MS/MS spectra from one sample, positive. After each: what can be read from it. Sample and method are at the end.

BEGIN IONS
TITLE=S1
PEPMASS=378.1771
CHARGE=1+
67.0546 40 C5H7+
79.0545 70 C6H7+
81.0701 201 C6H9+
85.0287 64 C4H5O2+
93.0701 199 C7H9+
95.0856 89 C7H11+
101.0234 63 C4H5O3+
105.0701 45 C8H9+
107.0857 299 C8H11+
109.0650 51 C7H9O+
121.1013 999 C9H13+
122.1046 56
123.1169 328 C9H15+
125.0599 83 C7H9O2+
131.0857 112 C10H11+
139.1119 190 C9H15O+
141.0186 54 C6H5O4+
149.0963 486 C10H13O+
167.1069 897 C10H15O2+
168.1105 54
185.1175 522 C10H17O3+ (loss of C6H11NO6)
201.1120 65
END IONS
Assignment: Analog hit: [(2S,3R,4S,5S,6R)-3,4,5-trihydroxy-6-(hydroxymethyl)oxan-2-yl] (2E,6E)-8-hydroxy-2,6-dimethylocta-2,6-dienoate | CC(=CCO)CCC=C(C)C(=O)OC1OC(CO)C(O)C(O)C1O | [M+NH4]+ | delta +13.9793 | +O -H2. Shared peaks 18, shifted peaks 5. Likely C16H24O9, observed as [M+NH4]+. The link is tentative. RT 2.4 min.

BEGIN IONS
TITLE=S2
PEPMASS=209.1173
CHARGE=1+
76.0396 564
79.0545 100 C6H7+ (loss of C6H10O3)
84.9599 231
91.0544 120 C7H7+ (loss of C5H10O3)
93.0701 119 C7H9+ (loss of C5H8O3)
105.0701 999 C8H9+ (loss of C4H8O3)
106.0733 187
107.0857 137 C8H11+ (loss of C4H6O3)
121.1013 197 C9H13+ (loss of C3H4O3)
127.0393 105 C6H7O3+ (loss of C6H10)
131.0856 166 C10H11+ (loss of C2H6O3)
133.0648 129 C9H9O+ (loss of C3H8O2)
135.0442 671 C8H7O2+ (loss of C4H10O)
135.1168 98 C10H15+ (loss of C2H2O3)
145.1013 200 C11H13+ (loss of CH2O2 + H2O)
149.0599 242 C9H9O2+ (loss of C3H8O)
149.0963 181 C10H13O+ (loss of C2H4O2)
163.0755 157 C10H11O2+ (loss of C2H6O)
163.1119 339 C11H15O+ (loss of CH2O2)
191.0704 527
191.1066 294 C12H15O2+ (loss of H2O)
209.1154 157 C12H17O3+ (precursor)
END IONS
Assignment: The ion is C12H17O3+. Possibly formed in the source. RT 2.4 min.

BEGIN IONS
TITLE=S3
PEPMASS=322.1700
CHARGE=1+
67.0546 125 C5H7+
71.0495 277 C4H7O+
81.0701 449 C6H9+
85.0650 399 C5H9O+
87.0266 191 C4H7S+
88.0395 183 C3H6NO2+
91.0546 131 C7H7+
95.0858 141 C7H11+
105.0702 244 C8H9+
107.0857 141 C8H11+
119.0858 226 C9H11+
121.1013 228 C9H13+
122.0270 130 C3H8NO2S+
123.1169 275 C9H15+ (loss of C5H13NO5S)
138.0528 269
147.1170 999 C11H15+ (loss of C3H13NO5S)
165.1276 838 C11H17O+ (loss of C3H11NO4S)
183.1382 808 C11H19O2+ (loss of C3H9NO3S)
215.1105 447 C11H19O2S+ (loss of C3H9NO3)
226.1055 673
305.1408 281 C14H25O5S+ (loss of NH3)
322.1690 317 C14H28NO5S+ (precursor)
END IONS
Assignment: C14H28NO5S+; most likely C14H27NO5S as [M+H]+. No structure assigned. Likely class: Carboxylic acids and derivatives. RT 2.4 min.

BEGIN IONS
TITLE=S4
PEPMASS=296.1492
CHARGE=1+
85.0286 999 C4H5O2+
130.0500 83 C5H8NO3+ (loss of C10H14O2)
132.0115 68
135.0442 381 C8H7O2+ (loss of C7H15NO3)
153.0548 226 C8H9O3+ (loss of C7H13NO2)
168.0480 120
237.0760 437 C12H13O5+ (loss of C3H9N)
238.0790 33
296.1495 255 C15H22NO5+ (precursor)
END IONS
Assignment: The ion is C15H22NO5+. RT 2.4 min.

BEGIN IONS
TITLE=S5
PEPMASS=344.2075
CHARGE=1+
60.0813 211 C3H10N+
85.0286 846 C4H5O2+
91.0544 38 C7H7+
93.0701 44 C7H9+
95.0857 68 C7H11+
109.1013 80 C8H13+
119.0857 388 C9H11+
123.0806 31
137.0963 498 C9H13O+
141.1275 136 C9H17O+
144.1022 69 C7H14NO2+
147.0806 104 C10H11O+ (loss of C7H19NO5)
157.0499 36 C7H9O4+ (loss of C10H21NO2)
165.0913 302 C10H13O2+ (loss of C7H17NO4)
167.1183 147
169.1225 129 C10H17O2+ (loss of C7H13NO4)
183.1019 121 C10H15O3+ (loss of C7H15NO3)
201.1123 130 C10H17O4+ (loss of C7H13NO2)
239.1281 95 C13H19O4+ (loss of C4H11NO2)
267.1228 63 C14H19O5+ (loss of C3H11NO)
285.1333 82 C14H21O6+ (loss of C3H9N)
344.2075 999 C17H30NO6+ (precursor)
END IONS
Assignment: [M+H]+ of CAR 10:2;O2, C17H29NO6 (rule-based lipid annotation). RT 2.5 min.

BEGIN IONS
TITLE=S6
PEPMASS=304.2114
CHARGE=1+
60.0813 123 C3H10N+
85.0286 999 C4H5O2+
97.1014 44 C7H13+
103.0391 49 C4H7O3+
125.0963 82 C8H13O+ (loss of C7H17NO4)
144.1021 35
145.0498 112 C6H9O4+ (loss of C9H21NO)
158.0603 31
227.1281 42 C12H19O4+ (loss of C3H11NO)
245.1385 46 C12H21O5+ (loss of C3H9N)
304.2116 549 C15H30NO5+ (precursor)
END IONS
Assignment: acylcarnitine; CAR 8:0;O; C15H29NO5; [M+H]+. RT 2.5 min.

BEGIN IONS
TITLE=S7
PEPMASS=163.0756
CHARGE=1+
55.0185 104 C3H3O+ (loss of C7H8O)
56.9654 106
57.0704 78
79.0546 293 C6H7+ (loss of C4H4O2)
83.0129 84 C4H3O2+ (loss of C6H8)
89.0598 57
91.0544 189 C7H7+ (loss of C3H4O2)
93.0700 108 C7H9+ (loss of C3H2O2)
105.0336 516 C7H5O+ (loss of C3H6O)
105.0701 127 C8H9+ (loss of C2H2O2)
106.0368 74
107.0494 102 C7H7O+ (loss of C3H4O)
107.0857 649 C8H11+ (loss of C2O2)
109.0648 71 C7H9O+ (loss of C3H2O)
115.0543 60 C9H7+ (loss of CH4O2)
116.9662 122
117.0700 230 C9H9+ (loss of CH2O2)
118.0654 65
122.0270 74
135.0806 994 C9H11O+ (loss of CO)
139.9823 274
163.0756 999 C10H11O2+ (precursor)
END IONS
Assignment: The ion is C10H11O2+. Possibly formed in the source. Co-elutes with S2, which gives this ion as a fragment: possibly formed in the source. RT 2.5 min.

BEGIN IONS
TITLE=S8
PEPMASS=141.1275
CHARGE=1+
55.0548 95 C4H7+ (loss of C5H10O)
56.9654 78
57.0704 81 C4H9+ (loss of C5H8O)
67.0547 305 C5H7+ (loss of C4H10O)
71.0495 454 C4H7O+ (loss of C5H10)
71.0859 496 C5H11+ (loss of C4H6O)
72.9375 107
79.0546 99 C6H7+ (loss of C3H10O)
81.0338 78
81.0702 890 C6H9+ (loss of C3H8O)
95.0128 135
95.0492 118
95.0857 999 C7H11+ (loss of C2H6O)
97.0649 351 C6H9O+ (loss of C3H8)
99.0806 399 C6H11O+ (loss of C3H6)
100.0244 80
100.0758 82
113.9639 281
123.0805 203
123.1171 100 C9H15+ (loss of H2O)
131.9744 131
141.1275 537 C9H17O+ (precursor)
END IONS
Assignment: The ion is C9H17O+. Possibly formed in the source. RT 2.5 min.

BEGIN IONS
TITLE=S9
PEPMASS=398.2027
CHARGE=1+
81.0701 33
85.0286 46 C4H5O2+
107.0858 42 C8H11+
109.1013 103 C8H13+
133.1013 182 C10H13+
141.0185 59 C6H5O4+
141.1275 325 C9H17O+
151.1119 129 C10H15O+
169.1225 999 C10H17O2+
170.1260 46
187.1331 178 C10H19O3+
205.0869 31
205.1439 66 C10H21O4+ (loss of C6H11NO6)
221.0791 335
222.0825 126
222.1145 64
223.0635 49
223.0946 837
END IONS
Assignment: C16H32NO10+; most likely C16H28O10 as [M+NH4]+. No structure assigned. RT 2.5 min.

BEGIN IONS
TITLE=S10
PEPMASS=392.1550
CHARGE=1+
85.0286 32
107.0856 91 C8H11+
135.0806 119 C9H11O+
149.0236 110 C8H5O3+
163.0756 999 C10H11O2+
164.0790 52
181.0861 598 C10H13O3+
182.0894 31
199.0966 270 C10H15O4+ (loss of C6H11NO6)
END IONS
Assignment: C16H26NO10+; most likely C16H22O10 as [M+NH4]+. No structure assigned. RT 2.5 min.
Structure candidates for C16H22O10 [M+NH4]+, most likely first: CC(=CC1C(C(=O)OC2OC(C(=O)O)C(O)C(O)C2O)C1(C)C)C(=O)O, p=0.13; other, p=0.87

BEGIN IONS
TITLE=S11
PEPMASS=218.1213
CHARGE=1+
67.0547 43 C5H7+ (loss of C5H13NO2S)
79.0545 43 C6H7+ (loss of C4H13NO2S)
81.0701 882 C6H9+ (loss of C4H11NO2S)
85.0286 48 C4H5O2+ (loss of C6H15NS)
95.0856 769 C7H11+ (loss of C3H9NO2S)
99.0806 147 C6H11O+ (loss of C4H9NOS)
105.0700 36
123.0805 999 C8H11O+ (loss of C2H9NOS)
141.0911 521 C8H13O2+ (loss of C2H7NS)
201.0945 203 C10H17O2S+ (loss of NH3)
END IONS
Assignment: Best ion formula, uncertain: C10H20NO2S+. RT 2.5 min.

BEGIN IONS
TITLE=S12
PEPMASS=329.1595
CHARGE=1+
60.0813 202
81.0338 106 C5H5O+
81.0701 159 C6H9+
85.0286 999 C4H5O2+
93.0701 143 C7H9+
105.0701 131 C8H9+
107.0856 262 C8H11+
109.1014 161 C8H13+
121.1013 165 C9H13+
123.1169 109 C9H15+
133.1014 314 C10H13+ (loss of C6H12O7)
139.1120 154 C9H15O+ (loss of C7H10O6)
145.1011 91 C11H13+ (loss of C5H12O7)
147.1171 105 C11H15+ (loss of C5H10O7)
149.0964 143 C10H13O+ (loss of C6H12O6)
151.1122 75 C10H15O+ (loss of C6H10O6)
159.1172 104 C12H15+ (loss of C4H10O7)
167.1069 370 C10H15O2+ (loss of C6H10O5)
168.1102 78
247.1334 78 C15H19O3+ (loss of CH6O4)
293.1388 102 C16H21O5+ (loss of 2 H2O)
311.1491 74 C16H23O6+ (loss of H2O)
END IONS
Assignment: The ion is C16H25O7+. RT 2.5 min.

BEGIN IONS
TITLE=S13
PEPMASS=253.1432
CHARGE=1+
69.0703 487 C5H9+ (loss of C9H12O4)
81.0702 272 C6H9+ (loss of C8H12O4)
95.0857 266 C7H11+ (loss of C7H10O4)
97.0650 127 C6H9O+ (loss of C8H12O3)
105.0701 140 C8H9+ (loss of C6H12O4)
109.0650 124 C7H9O+ (loss of C7H12O3)
123.0806 638 C8H11O+ (loss of C6H10O3)
133.1013 155 C10H13+ (loss of C4H8O4)
135.0806 185 C9H11O+ (loss of C5H10O3)
137.0599 261 C8H9O2+ (loss of C6H12O2)
147.1169 146 C11H15+ (loss of C3H6O4)
171.1171 208 C13H15+ (loss of CH6O4)
175.1120 264 C12H15O+ (loss of C2H6O3)
181.0863 140 C10H13O3+ (loss of C4H8O)
189.0940 270
189.1275 400 C13H17O+ (loss of CH2O2 + H2O)
193.1228 178 C12H17O2+ (loss of C2H4O2)
207.1379 174 C13H19O2+ (loss of CH2O2)
217.1228 463 C14H17O2+ (loss of 2 H2O)
235.1331 999 C14H19O3+ (loss of H2O)
237.0397 478
253.1427 264 C14H21O4+ (precursor)
END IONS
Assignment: C14H21O4+; most likely C14H20O4 as [M+H]+. No structure assigned. RT 2.5 min.
Structure candidates for C14H20O4 [M+H]+, most likely first: 4-hydroxy-3,5-dimethyl-5-[(E)-3-oxooct-6-enyl]furan-2-one, CC=CCCC(=O)CCC1(C)OC(=O)C(C)=C1O, p=0.07; CC1CCCCC2C(=O)C=CC(O)C2CC(=O)O1, p=0.06; other, p=0.87

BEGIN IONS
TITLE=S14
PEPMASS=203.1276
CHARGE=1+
55.0549 92 C4H7+ (loss of C6H12O4)
67.0547 122 C5H7+ (loss of C5H12O4)
69.0703 64 C5H9+ (loss of C5H10O4)
71.0496 88 C4H7O+ (loss of C6H12O3)
79.0546 303 C6H7+ (loss of C4H12O4)
81.0702 251 C6H9+ (loss of C4H10O4)
85.0650 70 C5H9O+ (loss of C5H10O3)
93.0702 163 C7H9+ (loss of C3H10O4)
95.0857 104 C7H11+ (loss of C3H8O4)
97.0650 62 C6H9O+ (loss of C4H10O3)
97.1014 208 C7H13+ (loss of C3H6O4)
107.0858 999 C8H11+ (loss of C2H8O4)
121.1014 490 C9H13+ (loss of CH6O4)
123.0805 64 C8H11O+ (loss of C2H8O3)
125.0599 179 C7H9O2+ (loss of C3H10O2)
125.0963 939 C8H13O+ (loss of C2H6O3)
139.1120 85 C9H15O+ (loss of CH2O2 + H2O)
143.0706 69 C7H11O3+ (loss of C3H8O)
149.0964 179 C10H13O+ (loss of 3 H2O)
157.1015 180
167.1070 308 C10H15O2+ (loss of 2 H2O)
185.1172 139 C10H17O3+ (loss of H2O)
END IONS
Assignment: C10H19O4+; most likely C10H18O4 as [M+H]+. No structure assigned. RT 2.5 min.

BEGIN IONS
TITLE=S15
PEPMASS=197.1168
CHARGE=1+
67.0546 108 C5H7+ (loss of C6H10O3)
76.0397 193
81.0702 180 C6H9+ (loss of C5H8O3)
91.0543 112 C7H7+ (loss of C4H10O3)
93.0700 157 C7H9+ (loss of C4H8O3)
95.0857 379 C7H11+ (loss of C4H6O3)
105.0701 124 C8H9+ (loss of C3H8O3)
107.0857 373 C8H11+ (loss of C3H6O3)
109.1014 142 C8H13+ (loss of C3H4O3)
121.0287 309
123.0806 120 C8H11O+ (loss of C3H6O2)
133.1014 470 C10H13+ (loss of CH2O2 + H2O)
135.1170 495 C10H15+ (loss of CH2O3)
137.0600 172 C8H9O2+ (loss of C3H8O)
150.0077 117
151.0757 401 C9H11O2+ (loss of C2H6O)
151.1119 142 C10H15O+ (loss of CH2O2)
152.1072 512
161.0964 304 C11H13O+ (loss of 2 H2O)
179.0713 159
179.1069 999 C11H15O2+ (loss of H2O)
197.1164 813 C11H17O3+ (precursor)
END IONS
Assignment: The ion is C11H17O3+. RT 2.5 min.
Structure candidates for C11H16O3 [M+H]+, most likely first: Loliolide, CC1(C)CC(O)CC2(C)OC(=O)C=C12, p=0.18; other, p=0.82

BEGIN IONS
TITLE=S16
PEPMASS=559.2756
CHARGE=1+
85.0287 83 C4H5O2+
105.0702 84 C8H9+
119.0856 81 C9H11+
135.1169 88 C10H15+
141.0181 82 C6H5O4+
145.1015 72 C11H13+
147.1171 251 C11H15+
161.0966 87 C11H13O+
173.0962 71 C12H13O+
175.1119 65 C12H15O+
251.1803 237 C19H23+
269.1901 608 C19H25O+
281.1905 80 C20H25O+
287.2010 137 C19H27O2+
289.1165 172
293.1895 157 C21H25O+
311.2003 267
329.2113 938 C21H29O3+
330.2142 90
347.2224 999 C21H31O4+
348.2258 60
365.2327 176 C21H33O5+ (loss of C6H10O7)
END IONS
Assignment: C27H43O12+; most likely C27H42O12 as [M+H]+. No structure assigned. RT 2.5 min.

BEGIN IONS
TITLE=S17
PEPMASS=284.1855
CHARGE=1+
60.0813 95 C3H10N+
85.0286 999 C4H5O2+ (loss of C11H21NO2)
95.0857 135 C7H11+ (loss of C8H15NO4)
123.0806 92 C8H11O+ (loss of C7H15NO3)
125.0235 63 C6H5O3+ (loss of C9H21NO)
223.0605 40
225.1125 124 C12H17O4+ (loss of C3H9N)
284.1855 331 C15H26NO4+ (precursor)
END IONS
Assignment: [M+H]+ of CAR 8:2, C15H25NO4 (rule-based lipid annotation). RT 2.5 min.

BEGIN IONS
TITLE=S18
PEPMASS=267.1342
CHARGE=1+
84.0810 33
130.0865 37
134.0966 999 C9H12N+ (loss of C4H7NO4)
135.1000 34
161.1077 229 C10H13N2+ (loss of C3H6O4)
162.0916 457 C10H12NO+ (loss of C3H7NO3)
179.1182 39
191.0705 171 C11H11O3+ (loss of C2H8N2O)
192.0738 39
197.1287 251 C10H17N2O2+ (loss of C3H2O2)
221.1294 32
225.1238 52 C11H17N2O3+ (loss of C2H2O)
239.1393 257 C12H19N2O3+ (loss of CO)
END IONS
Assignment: C13H19N2O4+; most likely C13H18N2O4 as [M+H]+. No structure assigned. RT 2.5 min.
Structure candidates for C13H18N2O4 [M+H]+, most likely first: CC(=O)NC(CCCCn1cccc1C=O)C(=O)O (in silico), p=0.19; other, p=0.81

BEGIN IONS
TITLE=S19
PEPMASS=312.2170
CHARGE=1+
60.0814 154 C3H10N+
67.0548 32
81.0702 41 C6H9+
85.0287 999 C4H5O2+
109.1014 95 C8H13+
123.1170 37
133.1015 40 C10H13+ (loss of C7H17NO4)
134.0966 192 C9H12N+ (loss of C8H18O4)
144.1021 34
151.1121 42 C10H15O+ (loss of C7H15NO3)
161.1077 44
162.0917 113 C10H12NO+ (loss of C7H18O3)
197.1287 61
239.1394 138
253.1437 59 C14H21O4+ (loss of C3H9N)
267.1339 69
312.2166 443 C17H30NO4+ (precursor)
END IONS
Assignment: Level 3: CAR 10:2 | C17H29NO4 | [M+H]+. RT 2.5 min.

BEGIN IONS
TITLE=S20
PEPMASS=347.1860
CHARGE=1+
81.0701 245 C6H9+
85.0286 999 C4H5O2+
93.0700 366 C7H9+
95.0857 267 C7H11+
107.0857 549 C8H11+
121.0650 168 C8H9O+
135.1170 910 C10H15+
139.1119 190 C9H15O+
141.0184 377 C6H5O4+
145.1013 343 C11H13+
147.0805 404 C10H11O+
153.1276 808 C10H17O+ (loss of C10H10O4)
161.0599 299 C10H9O2+ (loss of C10H18O3)
163.1119 181 C11H15O+ (loss of C9H12O4)
171.1021 262 C9H15O3+ (loss of C11H12O2)
173.0963 181 C12H13O+ (loss of C8H14O4)
241.1443 347 C13H21O4+ (loss of C7H6O)
265.1590 418 C19H21O+ (loss of CH6O4)
283.1694 281 C19H23O2+ (loss of CH2O2 + H2O)
293.1538 521 C20H21O2+ (loss of 3 H2O)
311.1642 778 C20H23O3+ (loss of 2 H2O)
347.1866 407 C20H27O5+ (precursor)
END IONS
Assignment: The ion is C20H27O5+. RT 2.6 min.

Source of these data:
Organism: Homo sapiens
Instrument: Q Exactive
Study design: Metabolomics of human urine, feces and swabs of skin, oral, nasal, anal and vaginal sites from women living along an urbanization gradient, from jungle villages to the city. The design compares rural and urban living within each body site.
Extract: methanol
Material: urine
Method: C18 positive ESI, Q Exactive
Clinical group: healthy
Study: Amerindians UrbanizationGradient
Tags: feces, urine, skin, urban
Repository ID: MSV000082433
